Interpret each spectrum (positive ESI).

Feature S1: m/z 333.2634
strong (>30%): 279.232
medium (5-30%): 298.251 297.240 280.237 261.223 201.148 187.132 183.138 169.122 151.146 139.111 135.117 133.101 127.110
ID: Ion C18H37O5+, likely [M+H]+ of C18H36O5; structure open. Class: Fatty Acyls. Confidence 0.96. Observed at 4.9 min.
Peaks:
  127.110 C8H15O+
  133.101 C10H13+
  135.117 C10H15+
  139.111 C9H15O+
  169.122 C10H17O2+
  183.138 C11H19O2+
  187.132 C10H19O3+
  201.148 C11H21O3+
  279.232 C18H31O2+ loss of 3 H2O
Chance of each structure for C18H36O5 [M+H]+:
  10,11,12-trihydroxyoctadecanoic acid, CCCCCCC(O)C(O)C(O)CCCCCCCCC(=O)O, p=9%
  9,11,12-trihydroxyoctadecanoic acid, CCCCCCC(O)C(O)CC(O)CCCCCCCC(=O)O, p=4%
  9,10,12-trihydroxyoctadecanoic acid, CCCCCCC(O)CC(O)C(O)CCCCCCCC(=O)O, p=4%
  Isophloionolic acid, O=C(O)CCCCCCCC(O)C(O)CCCCCCCCO, p=3%
  not listed, p=80%

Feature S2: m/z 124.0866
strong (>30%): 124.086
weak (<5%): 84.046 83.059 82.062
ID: The ion is C6H10N3+. Confidence 0.97. Observed at 8.0 min.
Peaks:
  83.059 C4H7N2+ loss of C2H3N
  124.086 C6H10N3+ precursor

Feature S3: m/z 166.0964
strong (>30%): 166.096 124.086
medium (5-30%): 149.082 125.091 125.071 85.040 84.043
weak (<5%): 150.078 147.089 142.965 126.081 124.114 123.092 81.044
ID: Ion C8H12N3O+, likely [M+H]+ of C8H11N3O; structure open. Confidence 0.95. Observed at 8.2 min.
Peaks:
  81.044 C4H5N2+ loss of C4H7NO
  85.040 C3H5N2O+ loss of C5H7N
  123.092 C7H11N2+ loss of HNCO
  124.086 C6H10N3+ loss of C2H2O
  125.071 C6H9N2O+ loss of C2H3N
  166.096 C8H12N3O+ precursor
Chance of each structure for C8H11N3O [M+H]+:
  CC(=O)Nc1cnc(C)nc1C (in silico), p=7%
  N-(2,5-dimethylpyrimidin-4-yl)acetamide, CC(=O)Nc1nc(C)ncc1C (in silico), p=7%
  N-(4,6-dimethylpyrimidin-2-yl)acetamide, CC(=O)Nc1nc(C)cc(C)n1, p=6%
  1-(4,6-dimethyl-1,3,5-triazin-2-yl)propan-2-one, CC(=O)Cc1nc(C)nc(C)n1, p=6%
  N-(2,6-dimethylpyrimidin-4-yl)acetamide, CC(=O)Nc1cc(C)nc(C)n1 (in silico), p=3%
  not listed, p=71%

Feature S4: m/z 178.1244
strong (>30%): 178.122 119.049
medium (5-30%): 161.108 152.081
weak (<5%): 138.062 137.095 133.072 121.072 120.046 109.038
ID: The ion is C11H16NO+. Confidence 0.90. Observed at 9.4 min.
Peaks:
  119.049 C8H7O+ loss of C3H9N
  137.095 C9H13O+ loss of C2H3N
  178.122 C11H16NO+ precursor

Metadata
Acquired on: maXis
Study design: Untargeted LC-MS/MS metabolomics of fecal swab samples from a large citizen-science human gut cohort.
Run type: blank
Dataset: AmericanGut3K dataset
Tags: Fecal
